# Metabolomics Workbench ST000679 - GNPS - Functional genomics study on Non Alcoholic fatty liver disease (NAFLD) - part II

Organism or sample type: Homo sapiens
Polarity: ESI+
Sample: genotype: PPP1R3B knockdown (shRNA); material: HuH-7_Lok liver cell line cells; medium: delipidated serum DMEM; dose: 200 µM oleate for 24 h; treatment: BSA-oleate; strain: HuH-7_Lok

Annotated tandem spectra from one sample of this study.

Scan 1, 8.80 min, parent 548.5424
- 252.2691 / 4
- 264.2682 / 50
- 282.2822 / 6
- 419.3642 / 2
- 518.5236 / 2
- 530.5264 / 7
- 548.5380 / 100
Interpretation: Fragments are those of a ceramide. Mass fits Cer 18:1;O2/18:0, C36H71NO3, as [M+H-H2O]+.

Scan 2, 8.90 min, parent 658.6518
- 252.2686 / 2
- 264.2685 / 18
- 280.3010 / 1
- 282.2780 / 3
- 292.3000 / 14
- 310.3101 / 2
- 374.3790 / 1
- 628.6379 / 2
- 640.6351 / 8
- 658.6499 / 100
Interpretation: Ion formula C44H84NO2+; adduct and structure open. Likely class: Sphingolipids.

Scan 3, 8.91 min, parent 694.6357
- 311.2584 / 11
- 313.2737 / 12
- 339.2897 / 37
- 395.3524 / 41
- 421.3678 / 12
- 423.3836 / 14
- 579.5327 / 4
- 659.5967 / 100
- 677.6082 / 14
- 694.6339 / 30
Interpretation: Lipid: DG 40:2 (C43H80O5, [M+NH4]+).

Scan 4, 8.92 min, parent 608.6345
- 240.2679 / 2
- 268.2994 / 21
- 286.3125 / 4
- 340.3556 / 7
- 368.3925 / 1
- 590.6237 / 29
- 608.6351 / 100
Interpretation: Likely formula C40H81NO2 ([M+H]+, ion C40H82NO2+). Likely class: Fatty Acyls.
Ranked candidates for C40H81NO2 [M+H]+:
- 30% N-[(2S,3R)-3-hydroxyoctadecan-2-yl]docosanamide, CCCCCCCCCCCCCCCCCCCCCC(=O)NC(C)C(O)CCCCCCCCCCCCCCC
- 5% CCCCCCCCCCCCCCCCCCCCCC(=O)NC(CO)CCCCCCCCCCCCCCCC (in silico)
- 65% none of these

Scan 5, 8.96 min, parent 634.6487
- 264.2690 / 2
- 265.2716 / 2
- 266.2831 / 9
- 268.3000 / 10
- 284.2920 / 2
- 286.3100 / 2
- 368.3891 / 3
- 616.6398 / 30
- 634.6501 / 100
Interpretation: Ion formula C42H84NO2+; adduct and structure open.

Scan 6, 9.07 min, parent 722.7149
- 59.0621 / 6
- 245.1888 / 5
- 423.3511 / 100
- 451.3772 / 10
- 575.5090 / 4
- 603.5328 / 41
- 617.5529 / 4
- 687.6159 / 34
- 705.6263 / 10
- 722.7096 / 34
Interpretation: Unassigned.

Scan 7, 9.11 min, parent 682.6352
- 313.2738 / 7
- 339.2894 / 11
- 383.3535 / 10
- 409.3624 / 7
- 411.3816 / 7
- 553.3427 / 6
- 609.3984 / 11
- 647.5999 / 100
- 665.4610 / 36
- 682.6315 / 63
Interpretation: Ion formula probably C42H84NO5+.

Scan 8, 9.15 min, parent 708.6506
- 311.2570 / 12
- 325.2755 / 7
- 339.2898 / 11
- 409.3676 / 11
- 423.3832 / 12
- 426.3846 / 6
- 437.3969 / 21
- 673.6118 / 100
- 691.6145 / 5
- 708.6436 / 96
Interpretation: Level 3: DG 41:2 | C44H82O5 | [M+NH4]+. Only the total of carbons and double bonds is known.

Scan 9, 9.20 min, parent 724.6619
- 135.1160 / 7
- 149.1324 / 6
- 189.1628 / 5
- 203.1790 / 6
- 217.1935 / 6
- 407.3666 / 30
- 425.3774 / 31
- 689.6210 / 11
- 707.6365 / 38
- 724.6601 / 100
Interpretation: Likely formula C48H82O3 ([M+NH4]+, ion C48H86NO3+).

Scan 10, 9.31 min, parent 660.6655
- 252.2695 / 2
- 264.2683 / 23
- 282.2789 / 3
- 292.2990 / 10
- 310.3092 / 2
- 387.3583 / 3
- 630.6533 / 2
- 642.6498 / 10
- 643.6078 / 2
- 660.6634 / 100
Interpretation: Ion formula C44H86NO2+; adduct and structure open.

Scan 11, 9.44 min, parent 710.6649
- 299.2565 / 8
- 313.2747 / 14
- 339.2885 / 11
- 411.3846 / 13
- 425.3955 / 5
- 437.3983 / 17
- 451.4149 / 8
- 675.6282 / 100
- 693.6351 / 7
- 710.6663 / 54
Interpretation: Likely formula C44H84O5 ([M+NH4]+, ion C44H88NO5+). Likely class: Glycerolipids.

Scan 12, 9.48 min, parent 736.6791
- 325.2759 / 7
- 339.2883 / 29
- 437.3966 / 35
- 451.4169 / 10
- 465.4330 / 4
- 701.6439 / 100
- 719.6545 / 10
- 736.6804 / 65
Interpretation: DG 18:1_25:1, C46H86O5, [M+NH4]+; diacylglycerol by its class-specific fragments.

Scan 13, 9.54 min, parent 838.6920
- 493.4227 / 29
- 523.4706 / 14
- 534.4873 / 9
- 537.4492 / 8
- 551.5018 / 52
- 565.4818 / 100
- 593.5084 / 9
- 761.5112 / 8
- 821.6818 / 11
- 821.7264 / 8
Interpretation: Likely formula C53H88O6 ([M+NH4]+, ion C53H92NO6+). Likely class: Glycerolipids.

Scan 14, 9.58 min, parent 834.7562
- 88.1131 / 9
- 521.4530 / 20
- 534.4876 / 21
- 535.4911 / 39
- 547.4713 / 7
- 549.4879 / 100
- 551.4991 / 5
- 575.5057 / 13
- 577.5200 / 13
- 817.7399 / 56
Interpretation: Ion formula probably C52H100NO6+. This ion alone may not settle the call.

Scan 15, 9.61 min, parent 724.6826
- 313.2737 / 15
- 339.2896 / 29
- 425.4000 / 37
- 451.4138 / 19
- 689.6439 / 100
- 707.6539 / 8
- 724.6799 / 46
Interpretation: Level 3: DG 42:1 | C45H86O5 | [M+NH4]+. Only the total of carbons and double bonds is known.

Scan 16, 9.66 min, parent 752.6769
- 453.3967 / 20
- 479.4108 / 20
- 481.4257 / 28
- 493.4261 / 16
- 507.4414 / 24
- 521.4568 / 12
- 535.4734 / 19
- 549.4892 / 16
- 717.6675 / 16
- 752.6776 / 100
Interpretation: Lipid: TG 43:1 (C46H86O6, [M+NH4]+).

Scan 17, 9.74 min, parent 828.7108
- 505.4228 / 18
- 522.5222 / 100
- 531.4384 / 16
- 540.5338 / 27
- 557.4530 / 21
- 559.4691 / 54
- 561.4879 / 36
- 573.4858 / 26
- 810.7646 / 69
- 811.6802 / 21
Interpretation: Ion formula C52H94NO6+; adduct and structure open. Likely class: Glycerolipids.

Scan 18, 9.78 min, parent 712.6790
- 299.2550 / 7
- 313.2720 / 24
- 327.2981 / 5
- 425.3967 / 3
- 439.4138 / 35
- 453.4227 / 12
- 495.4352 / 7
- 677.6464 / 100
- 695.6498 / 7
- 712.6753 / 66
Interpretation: Head-group and chain ions give diacylglycerol: DG 16:0_25:0, C44H86O5, [M+NH4]+. Branching and the place of the chain on the backbone are not determined.

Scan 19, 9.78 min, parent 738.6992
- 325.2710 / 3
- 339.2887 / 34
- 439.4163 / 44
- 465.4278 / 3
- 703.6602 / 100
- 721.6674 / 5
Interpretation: Head-group and chain ions give diacylglycerol: DG 18:1_25:0, C46H88O5, [M+NH4]+. Chain lengths come from the fragments; sn-positions and double-bond positions are open.

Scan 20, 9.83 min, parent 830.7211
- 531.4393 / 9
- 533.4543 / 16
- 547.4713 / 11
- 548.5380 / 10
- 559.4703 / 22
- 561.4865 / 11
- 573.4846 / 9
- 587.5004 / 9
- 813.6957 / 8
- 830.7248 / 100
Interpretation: Ion formula C52H96NO6+; adduct and structure open. Likely class: Glycerolipids.

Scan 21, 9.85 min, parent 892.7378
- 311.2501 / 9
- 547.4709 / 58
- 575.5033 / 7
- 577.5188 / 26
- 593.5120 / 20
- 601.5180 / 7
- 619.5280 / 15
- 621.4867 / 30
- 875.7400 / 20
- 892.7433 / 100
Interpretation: Ion formula C57H98NO6+; adduct and structure open. Likely class: Glycerolipids.

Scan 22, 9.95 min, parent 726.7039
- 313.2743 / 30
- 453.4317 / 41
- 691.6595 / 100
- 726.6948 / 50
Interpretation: Likely formula C45H88O5 ([M+NH4]+, ion C45H92NO5+).

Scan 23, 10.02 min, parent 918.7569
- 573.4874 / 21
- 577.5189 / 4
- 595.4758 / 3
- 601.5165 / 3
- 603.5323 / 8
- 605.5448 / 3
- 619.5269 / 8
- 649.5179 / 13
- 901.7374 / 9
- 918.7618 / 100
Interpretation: Level 3: TG 56:9 | C59H96O6 | [M+NH4]+.

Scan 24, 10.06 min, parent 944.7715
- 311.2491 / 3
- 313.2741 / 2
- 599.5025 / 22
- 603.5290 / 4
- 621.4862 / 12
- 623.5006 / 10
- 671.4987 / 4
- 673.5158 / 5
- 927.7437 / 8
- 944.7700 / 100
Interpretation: triacylglycerol; TG 58:10; C61H98O6; [M+NH4]+.

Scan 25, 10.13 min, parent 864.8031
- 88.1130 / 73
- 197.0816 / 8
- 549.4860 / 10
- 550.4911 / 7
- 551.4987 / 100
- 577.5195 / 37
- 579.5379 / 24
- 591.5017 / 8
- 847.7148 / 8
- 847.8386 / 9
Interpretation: Ion formula C54H106NO6+; adduct and structure open. Likely class: Glycerolipids.

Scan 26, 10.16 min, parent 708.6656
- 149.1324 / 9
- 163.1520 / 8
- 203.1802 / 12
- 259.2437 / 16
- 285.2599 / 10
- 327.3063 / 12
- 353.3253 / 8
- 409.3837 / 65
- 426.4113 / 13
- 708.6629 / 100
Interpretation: Likely formula C48H82O2 ([M+NH4]+, ion C48H86NO2+).

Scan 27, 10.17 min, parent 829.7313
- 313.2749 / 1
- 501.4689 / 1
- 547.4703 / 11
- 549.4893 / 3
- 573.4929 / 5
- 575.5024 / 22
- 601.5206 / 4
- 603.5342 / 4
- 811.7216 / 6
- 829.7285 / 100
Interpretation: Likely formula C53H96O6 ([M+H]+, ion C53H97O6+). Likely class: Glycerolipids.

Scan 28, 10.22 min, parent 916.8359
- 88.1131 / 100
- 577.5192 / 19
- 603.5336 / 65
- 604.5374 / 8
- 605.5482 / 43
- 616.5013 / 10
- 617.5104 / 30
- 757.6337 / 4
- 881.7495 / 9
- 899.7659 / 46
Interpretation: Ion formula C58H110NO6+; adduct and structure open. Likely class: Glycerolipids.

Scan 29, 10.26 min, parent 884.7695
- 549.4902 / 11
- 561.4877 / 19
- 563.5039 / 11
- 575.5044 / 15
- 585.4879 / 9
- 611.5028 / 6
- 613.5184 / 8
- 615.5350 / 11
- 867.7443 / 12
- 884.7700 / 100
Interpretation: Ion formula C56H102NO6+; adduct and structure open.

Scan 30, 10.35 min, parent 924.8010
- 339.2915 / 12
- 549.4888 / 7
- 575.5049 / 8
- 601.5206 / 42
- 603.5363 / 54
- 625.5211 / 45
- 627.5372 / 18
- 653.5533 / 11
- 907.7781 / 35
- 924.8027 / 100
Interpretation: Ion formula C59H106NO6+; adduct and structure open. Likely class: Glycerolipids.

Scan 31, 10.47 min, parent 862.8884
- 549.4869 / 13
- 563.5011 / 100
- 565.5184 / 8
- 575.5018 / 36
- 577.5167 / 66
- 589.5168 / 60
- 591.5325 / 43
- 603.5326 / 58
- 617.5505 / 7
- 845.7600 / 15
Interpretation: Unassigned.

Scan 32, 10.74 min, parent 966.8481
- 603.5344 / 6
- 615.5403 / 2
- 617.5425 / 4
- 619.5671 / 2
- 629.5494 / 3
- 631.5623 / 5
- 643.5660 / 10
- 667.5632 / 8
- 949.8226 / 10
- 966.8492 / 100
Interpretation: Ion formula C62H112NO6+; adduct and structure open.

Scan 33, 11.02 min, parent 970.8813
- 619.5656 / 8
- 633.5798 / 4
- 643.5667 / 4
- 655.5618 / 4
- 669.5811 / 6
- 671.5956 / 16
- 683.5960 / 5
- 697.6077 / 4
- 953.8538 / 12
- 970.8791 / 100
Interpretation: Lipid: TG 59:4 (C62H112O6, [M+NH4]+).

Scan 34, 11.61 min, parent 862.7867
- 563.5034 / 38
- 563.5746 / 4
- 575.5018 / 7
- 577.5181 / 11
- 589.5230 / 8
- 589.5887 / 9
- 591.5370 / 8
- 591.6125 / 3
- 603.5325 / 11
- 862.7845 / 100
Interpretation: Ion formula C54H104NO6+; adduct and structure open. Likely class: Glycerolipids.

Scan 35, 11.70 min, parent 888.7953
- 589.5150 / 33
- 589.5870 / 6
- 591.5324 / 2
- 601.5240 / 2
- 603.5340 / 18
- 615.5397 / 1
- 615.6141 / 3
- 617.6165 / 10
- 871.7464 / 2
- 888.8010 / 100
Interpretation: Ion formula probably C56H106NO6+.

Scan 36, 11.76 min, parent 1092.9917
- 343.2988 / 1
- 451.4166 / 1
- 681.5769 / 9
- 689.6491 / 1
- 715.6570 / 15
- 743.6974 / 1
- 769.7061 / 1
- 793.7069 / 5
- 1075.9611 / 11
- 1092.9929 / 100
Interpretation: Likely formula C71H126O6 ([M+NH4]+, ion C71H130NO6+). Likely class: Glycerolipids.

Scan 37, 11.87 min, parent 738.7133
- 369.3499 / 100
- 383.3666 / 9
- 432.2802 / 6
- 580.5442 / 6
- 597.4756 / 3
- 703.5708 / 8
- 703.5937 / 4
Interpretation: CE 23:1, C50H88O2, [M+NH4]+; cholesteryl ester by its class-specific fragments.

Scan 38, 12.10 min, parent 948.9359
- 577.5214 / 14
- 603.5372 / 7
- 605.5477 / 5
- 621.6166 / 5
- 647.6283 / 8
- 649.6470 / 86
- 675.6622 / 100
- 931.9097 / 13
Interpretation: Ion formula probably C61H122NO5+.
